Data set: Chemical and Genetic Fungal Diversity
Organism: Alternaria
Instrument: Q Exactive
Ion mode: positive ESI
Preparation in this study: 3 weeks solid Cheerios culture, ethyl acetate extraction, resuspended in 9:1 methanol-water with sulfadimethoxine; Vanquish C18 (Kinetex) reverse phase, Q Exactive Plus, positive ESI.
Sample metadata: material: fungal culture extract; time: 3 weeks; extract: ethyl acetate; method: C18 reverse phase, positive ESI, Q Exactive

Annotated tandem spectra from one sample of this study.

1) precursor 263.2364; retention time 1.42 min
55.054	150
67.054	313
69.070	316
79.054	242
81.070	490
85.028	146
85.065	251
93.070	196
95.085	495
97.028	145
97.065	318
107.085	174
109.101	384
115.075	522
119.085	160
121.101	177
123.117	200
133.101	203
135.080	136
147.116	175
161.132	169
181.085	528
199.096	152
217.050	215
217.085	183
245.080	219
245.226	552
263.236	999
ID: Composition C18H31O+; not identified further. (p = 1.00).
Annotated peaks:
  263.236 C18H31O+ precursor
  245.226 C18H29+ (loss of H2O)
  161.132 C12H17+ (loss of C6H14O)
  147.116 C11H15+ (loss of C7H16O)
  135.080 C9H11O+ (loss of C9H20)
  133.101 C10H13+ (loss of C8H18O)
  123.117 C9H15+ (loss of C9H16O)
  121.101 C9H13+ (loss of C9H18O)
  119.085 C9H11+ (loss of C9H20O)
  109.101 C8H13+ (loss of C10H18O)
  107.085 C8H11+ (loss of C10H20O)
  97.065 C6H9O+ (loss of C12H22)
  95.085 C7H11+ (loss of C11H20O)
  93.070 C7H9+ (loss of C11H22O)
  85.065 C5H9O+ (loss of C13H22)
  81.070 C6H9+ (loss of C12H22O)
  79.054 C6H7+ (loss of C12H24O)
  69.070 C5H9+ (loss of C13H22O)
  67.054 C5H7+ (loss of C13H24O)
  55.054 C4H7+

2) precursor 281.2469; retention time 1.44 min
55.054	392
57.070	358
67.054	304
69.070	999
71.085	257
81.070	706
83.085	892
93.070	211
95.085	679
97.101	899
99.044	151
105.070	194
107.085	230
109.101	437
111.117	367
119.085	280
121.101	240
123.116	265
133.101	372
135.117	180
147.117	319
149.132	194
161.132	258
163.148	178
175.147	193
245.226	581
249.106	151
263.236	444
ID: Composition C18H33O2+; not identified further. (p = 1.00).
Annotated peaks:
  263.236 C18H31O+ (loss of H2O)
  245.226 C18H29+ (loss of 2 H2O)
  163.148 C12H19+ (loss of C6H14O2)
  149.132 C11H17+ (loss of C7H16O2)
  147.117 C11H15+ (loss of C7H18O2)
  135.117 C10H15+ (loss of C8H18O2)
  133.101 C10H13+ (loss of C8H20O2)
  123.116 C9H15+ (loss of C9H18O2)
  121.101 C9H13+ (loss of C9H20O2)
  119.085 C9H11+ (loss of C9H22O2)
  111.117 C8H15+ (loss of C10H18O2)
  109.101 C8H13+ (loss of C10H20O2)
  107.085 C8H11+ (loss of C10H22O2)
  105.070 C8H9+ (loss of C10H24O2)
  99.044 C5H7O2+ (loss of C13H26)
  97.101 C7H13+ (loss of C11H20O2)
  95.085 C7H11+ (loss of C11H22O2)
  93.070 C7H9+ (loss of C11H24O2)
  83.085 C6H11+ (loss of C12H22O2)
  81.070 C6H9+
  71.085 C5H11+
  69.070 C5H9+
  67.054 C5H7+
  57.070 C4H9+
  55.054 C4H7+

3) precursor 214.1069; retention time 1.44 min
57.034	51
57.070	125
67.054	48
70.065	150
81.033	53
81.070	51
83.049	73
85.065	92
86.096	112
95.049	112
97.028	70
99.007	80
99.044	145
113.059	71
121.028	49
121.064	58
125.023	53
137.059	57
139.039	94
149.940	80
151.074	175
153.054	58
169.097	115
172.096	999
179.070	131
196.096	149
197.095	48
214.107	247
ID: Composition C10H16NO4+; not identified further. (p = 0.99).
Annotated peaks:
  214.107 C10H16NO4+ precursor
  196.096 C10H14NO3+ (loss of H2O)
  179.070 C10H11O3+ (loss of H2O + NH3)
  172.096 C8H14NO3+ (loss of C2H2O)
  153.054 C8H9O3+ (loss of C2H7NO)
  139.039 C7H7O3+ (loss of C3H9NO)
  137.059 C8H9O2+ (loss of C2H7NO2)
  125.023 C6H5O3+ (loss of C4H11NO)
  121.064 C8H9O+ (loss of C2H7NO3)
  121.028 C7H5O2+ (loss of C3H11NO2)
  113.059 C6H9O2+ (loss of C4H7NO2)
  99.044 C5H7O2+ (loss of C5H9NO2)
  99.007 C4H3O3+ (loss of C6H13NO)
  97.028 C5H5O2+ (loss of C5H11NO2)
  95.049 C6H7O+ (loss of C4H9NO3)
  86.096 C5H12N+ (loss of C5H4O4)
  85.065 C5H9O+ (loss of C5H7NO3)
  83.049 C5H7O+ (loss of C5H9NO3)
  81.070 C6H9+ (loss of C4H7NO4)
  81.033 C5H5O+ (loss of C5H11NO3)
  70.065 C4H8N+ (loss of C6H8O4)
  67.054 C5H7+ (loss of C5H9NO4)
  57.070 C4H9+ (loss of C6H7NO4)
  57.034 C3H5O+ (loss of C7H11NO3)

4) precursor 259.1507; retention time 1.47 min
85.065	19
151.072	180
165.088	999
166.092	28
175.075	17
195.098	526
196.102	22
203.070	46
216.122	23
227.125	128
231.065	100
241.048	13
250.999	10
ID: Likely formula C9H18N6O3 ([M+H]+, ion C9H19N6O3+). (p = 0.97).
Annotated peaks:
  227.125 C8H15N6O2+ (loss of CH4O)
  195.098 C7H11N6O+ (loss of C2H8O2)
  165.088 C6H9N6+ (loss of C3H10O3)
Possible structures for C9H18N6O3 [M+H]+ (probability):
  COCNc1nc(NCOC)nc(NCOC)n1, p=45%
  COCNc1nc(N)nc(N(COC)COC)n1, p=24%
  not listed, p=31%

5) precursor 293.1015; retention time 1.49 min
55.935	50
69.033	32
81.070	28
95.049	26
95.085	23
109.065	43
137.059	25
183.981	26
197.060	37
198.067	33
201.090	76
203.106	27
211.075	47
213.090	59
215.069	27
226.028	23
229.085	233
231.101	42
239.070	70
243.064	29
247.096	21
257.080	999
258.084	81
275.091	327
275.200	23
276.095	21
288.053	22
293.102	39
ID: Level 3: C15H16O6 | [M+H]+ | Altenuene or isomer | COc1cc(O)c2c(c1)C1=CC(O)C(O)CC1(C)OC2=O.
Annotated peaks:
  293.102 C15H17O6+ precursor
  275.091 C15H15O5+ (loss of H2O)
  257.080 C15H13O4+ (loss of 2 H2O)
  239.070 C15H11O3+ (loss of 3 H2O)
  231.101 C14H15O3+ (loss of CH2O3)
  229.085 C14H13O3+ (loss of CH2O2 + H2O)
  215.069 C13H11O3+ (loss of C2H6O3)
  213.090 C14H13O2+ (loss of CH4O4)
  211.075 C14H11O2+ (loss of CH6O4)
  203.106 C13H15O2+ (loss of C2H2O4)
  201.090 C13H13O2+ (loss of C2H4O4)
  197.060 C13H9O2+ (loss of C2H8O4)
  69.033 C4H5O+

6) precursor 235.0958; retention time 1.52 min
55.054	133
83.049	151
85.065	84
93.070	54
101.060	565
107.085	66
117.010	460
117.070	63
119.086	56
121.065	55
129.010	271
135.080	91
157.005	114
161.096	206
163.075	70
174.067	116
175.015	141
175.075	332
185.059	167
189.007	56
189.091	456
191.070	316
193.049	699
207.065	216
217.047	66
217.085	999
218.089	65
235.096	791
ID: Composition C13H15O4+; not identified further. (p = 1.00).
Annotated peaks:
  235.096 C13H15O4+ precursor
  217.085 C13H13O3+ (loss of H2O)
  207.065 C11H11O4+ (loss of C2H4)
  193.049 C10H9O4+ (loss of C3H6)
  191.070 C11H11O3+ (loss of C2H4O)
  189.091 C12H13O2+ (loss of CH2O2)
  185.059 C12H9O2+ (loss of CH6O2)
  175.075 C11H11O2+ (loss of C2H4O2)
  174.067 C11H10O2+•
  163.075 C10H11O2+ (loss of C3H4O2)
  161.096 C11H13O+ (loss of C2H2O3)
  135.080 C9H11O+ (loss of C4H4O3)
  121.065 C8H9O+ (loss of C5H6O3)
  119.086 C9H11+ (loss of C4H4O4)
  117.070 C9H9+ (loss of C4H6O4)
  107.085 C8H11+ (loss of C5H4O4)
  101.060 C5H9O2+ (loss of C8H6O2)
  93.070 C7H9+ (loss of C6H6O4)
  85.065 C5H9O+ (loss of C8H6O3)
  83.049 C5H7O+ (loss of C8H8O3)
  55.054 C4H7+ (loss of C9H8O4)
Possible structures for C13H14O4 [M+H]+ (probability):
  4,6-dimethoxy-3-prop-2-enyl-3H-2-benzofuran-1-one, C=CCC1OC(=O)c2cc(OC)cc(OC)c21, p=5%
  5,7-dimethoxy-3-prop-2-enyl-3H-2-benzofuran-1-one, C=CCC1OC(=O)c2c(OC)cc(OC)cc21, p=4%
  3-butylidene-7-hydroxy-5-methoxy-2-benzofuran-1-one, CCCC=C1OC(=O)c2c(O)cc(OC)cc21, p=4%
  Coixinden B, COC1=CC(O)(C(C)=O)c2ccc(OC)cc21, p=3%
  not listed, p=84%

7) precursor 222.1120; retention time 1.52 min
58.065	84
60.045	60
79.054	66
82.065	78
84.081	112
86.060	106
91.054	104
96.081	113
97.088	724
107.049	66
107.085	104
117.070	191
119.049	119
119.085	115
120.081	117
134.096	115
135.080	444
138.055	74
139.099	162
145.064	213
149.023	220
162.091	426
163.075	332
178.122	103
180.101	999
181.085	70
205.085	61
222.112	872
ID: Composition C12H16NO3+; not identified further. (p = 1.00).
Annotated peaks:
  222.112 C12H16NO3+ precursor
  205.085 C12H13O3+ (loss of NH3)
  181.085 C10H13O3+ (loss of C2H3N)
  180.101 C10H14NO2+ (loss of C2H2O)
  178.122 C11H16NO+ (loss of CO2)
  163.075 C10H11O2+ (loss of C2H5NO)
  162.091 C10H12NO+ (loss of C2H4O2)
  149.023 C8H5O3+ (loss of C4H11N)
  145.064 C10H9O+ (loss of C2H7NO2)
  138.055 C7H8NO2+ (loss of C5H8O)
  135.080 C9H11O+ (loss of C3H5NO2)
  134.096 C9H12N+ (loss of C3H4O3)
  120.081 C8H10N+ (loss of C4H6O3)
  119.085 C9H11+ (loss of C3H5NO3)
  119.049 C8H7O+ (loss of C4H9NO2)
  117.070 C9H9+ (loss of C3H7NO3)
  107.085 C8H11+ (loss of C4H5NO3)
  107.049 C7H7O+ (loss of C5H9NO2)
  96.081 C6H10N+ (loss of C6H6O3)
  91.054 C7H7+ (loss of C5H9NO3)
  86.060 C4H8NO+ (loss of C8H8O2)
  84.081 C5H10N+ (loss of C7H6O3)
  82.065 C5H8N+ (loss of C7H8O3)
  79.054 C6H7+ (loss of C6H9NO3)
  60.045 C2H6NO+ (loss of C10H10O2)
  58.065 C3H8N+ (loss of C9H8O3)

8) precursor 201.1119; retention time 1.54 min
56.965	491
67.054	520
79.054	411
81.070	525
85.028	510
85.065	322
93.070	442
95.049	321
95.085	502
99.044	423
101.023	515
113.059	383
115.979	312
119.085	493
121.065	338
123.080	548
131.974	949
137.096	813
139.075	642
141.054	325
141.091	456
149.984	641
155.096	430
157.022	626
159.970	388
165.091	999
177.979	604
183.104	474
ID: Composition C10H17O4+; not identified further. (p = 0.98).
Annotated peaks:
  165.091 C10H13O2+ (loss of 2 H2O)
  141.091 C8H13O2+ (loss of C2H4O2)
  141.054 C7H9O3+ (loss of C3H8O)
  139.075 C8H11O2+ (loss of C2H6O2)
  137.096 C9H13O+ (loss of CH2O2 + H2O)
  123.080 C8H11O+ (loss of C2H6O3)
  121.065 C8H9O+ (loss of C2H8O3)
  119.085 C9H11+ (loss of CH6O4)
  113.059 C6H9O2+ (loss of C4H8O2)
  101.023 C4H5O3+ (loss of C6H12O)
  99.044 C5H7O2+ (loss of C5H10O2)
  95.085 C7H11+ (loss of C3H6O4)
  95.049 C6H7O+ (loss of C4H10O3)
  93.070 C7H9+ (loss of C3H8O4)
  85.065 C5H9O+ (loss of C5H8O3)
  85.028 C4H5O2+ (loss of C6H12O2)
  81.070 C6H9+ (loss of C4H8O4)
  79.054 C6H7+ (loss of C4H10O4)
  67.054 C5H7+ (loss of C5H10O4)

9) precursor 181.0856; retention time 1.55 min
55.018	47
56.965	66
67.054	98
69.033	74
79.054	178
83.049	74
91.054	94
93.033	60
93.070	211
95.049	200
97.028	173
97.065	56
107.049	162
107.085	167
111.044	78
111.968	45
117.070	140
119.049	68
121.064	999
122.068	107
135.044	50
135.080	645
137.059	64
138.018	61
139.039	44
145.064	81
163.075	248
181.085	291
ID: Composition C10H13O3+; not identified further. (p = 1.00).
Annotated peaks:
  181.085 C10H13O3+ precursor
  163.075 C10H11O2+ (loss of H2O)
  145.064 C10H9O+ (loss of 2 H2O)
  139.039 C7H7O3+ (loss of C3H6)
  137.059 C8H9O2+ (loss of C2H4O)
  135.080 C9H11O+ (loss of CH2O2)
  135.044 C8H7O2+ (loss of C2H6O)
  121.064 C8H9O+ (loss of C2H4O2)
  119.049 C8H7O+ (loss of C2H6O2)
  117.070 C9H9+ (loss of CH2O2 + H2O)
  111.044 C6H7O2+ (loss of C4H6O)
  107.085 C8H11+ (loss of C2H2O3)
  107.049 C7H7O+ (loss of C3H6O2)
  97.065 C6H9O+ (loss of C4H4O2)
  97.028 C5H5O2+ (loss of C5H8O)
  95.049 C6H7O+ (loss of C4H6O2)
  93.070 C7H9+ (loss of C3H4O3)
  93.033 C6H5O+ (loss of C4H8O2)
  91.054 C7H7+ (loss of C3H6O3)
  83.049 C5H7O+ (loss of C5H6O2)
  79.054 C6H7+ (loss of C4H6O3)
  69.033 C4H5O+ (loss of C6H8O2)
  67.054 C5H7+ (loss of C5H6O3)
  55.018 C3H3O+ (loss of C7H10O2)

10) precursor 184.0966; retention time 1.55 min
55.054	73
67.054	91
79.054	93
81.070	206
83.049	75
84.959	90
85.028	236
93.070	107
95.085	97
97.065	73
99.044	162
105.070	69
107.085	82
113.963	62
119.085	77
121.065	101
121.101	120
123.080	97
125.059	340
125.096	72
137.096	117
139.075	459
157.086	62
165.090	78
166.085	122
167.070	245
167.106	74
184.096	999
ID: Likely formula C9H13NO3 ([M+H]+, ion C9H14NO3+). (p = 0.89).
Annotated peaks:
  184.096 C9H14NO3+ precursor
  167.070 C9H11O3+ (loss of NH3)
  166.085 C9H12NO2+ (loss of H2O)
  157.086 C8H13O3+ (loss of HCN)
  139.075 C8H11O2+ (loss of CH3NO)
  125.096 C8H13O+ (loss of CHNO2)
  125.059 C7H9O2+ (loss of C2H5NO)
  123.080 C8H11O+ (loss of CH3NO2)
  121.065 C8H9O+ (loss of CH5NO2)
  107.085 C8H11+ (loss of CH3NO3)
  105.070 C8H9+ (loss of CH5NO3)
  99.044 C5H7O2+ (loss of C4H7NO)
  97.065 C6H9O+ (loss of C3H5NO2)
  95.085 C7H11+ (loss of C2H3NO3)
  93.070 C7H9+ (loss of C2H5NO3)
  85.028 C4H5O2+ (loss of C5H9NO)
  83.049 C5H7O+ (loss of C4H7NO2)
  81.070 C6H9+ (loss of C3H5NO3)
  79.054 C6H7+ (loss of C3H7NO3)
  67.054 C5H7+ (loss of C4H7NO3)
  55.054 C4H7+ (loss of C5H7NO3)
Possible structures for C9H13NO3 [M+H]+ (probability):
  3-Aipta, CC(=O)C1=C(O)C(C(C)C)NC1=O, p=19%
  not listed, p=81%

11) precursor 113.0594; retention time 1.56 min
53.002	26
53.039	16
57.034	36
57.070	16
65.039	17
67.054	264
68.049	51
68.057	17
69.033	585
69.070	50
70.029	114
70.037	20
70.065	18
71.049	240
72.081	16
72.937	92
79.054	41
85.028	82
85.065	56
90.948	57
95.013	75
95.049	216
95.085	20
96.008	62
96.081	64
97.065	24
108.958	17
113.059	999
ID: Composition C6H9O2+; not identified further. (p = 1.00).
Annotated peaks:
  113.059 C6H9O2+ precursor
  95.049 C6H7O+ (loss of H2O)
  85.065 C5H9O+ (loss of CO)
  85.028 C4H5O2+ (loss of C2H4)
  71.049 C4H7O+ (loss of C2H2O)
  69.070 C5H9+ (loss of CO2)
  69.033 C4H5O+ (loss of C2H4O)
  67.054 C5H7+ (loss of CH2O2)
  57.034 C3H5O+ (loss of C3H4O)
  53.002 C3HO+ (loss of C3H8O)
Possible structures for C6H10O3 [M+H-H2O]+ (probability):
  (Hydroxyethyl)methacrylate, C=C(C)C(=O)OCCO, p=14%
  not listed, p=86%

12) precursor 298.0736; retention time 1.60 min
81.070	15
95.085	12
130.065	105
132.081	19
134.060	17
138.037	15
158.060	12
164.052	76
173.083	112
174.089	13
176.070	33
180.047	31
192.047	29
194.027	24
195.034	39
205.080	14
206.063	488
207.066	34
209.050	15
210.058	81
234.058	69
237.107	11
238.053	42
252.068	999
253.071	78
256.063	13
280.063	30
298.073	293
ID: Composition C13H16NO5S+; not identified further. (p = 0.98).
Annotated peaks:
  298.073 C13H16NO5S+ precursor
  252.068 C12H14NO3S+ (loss of CH2O2)
  238.053 C11H12NO3S+ (loss of C2H4O2)
  234.058 C12H12NO2S+ (loss of CH2O2 + H2O)
  210.058 C10H12NO2S+ (loss of C3H4O3)
  206.063 C11H12NOS+ (loss of C2H4O4)
  173.083 C11H11NO+•
  164.052 C9H10NS+ (loss of C4H6O5)
  130.065 C9H8N+ (loss of C4H8O5S)
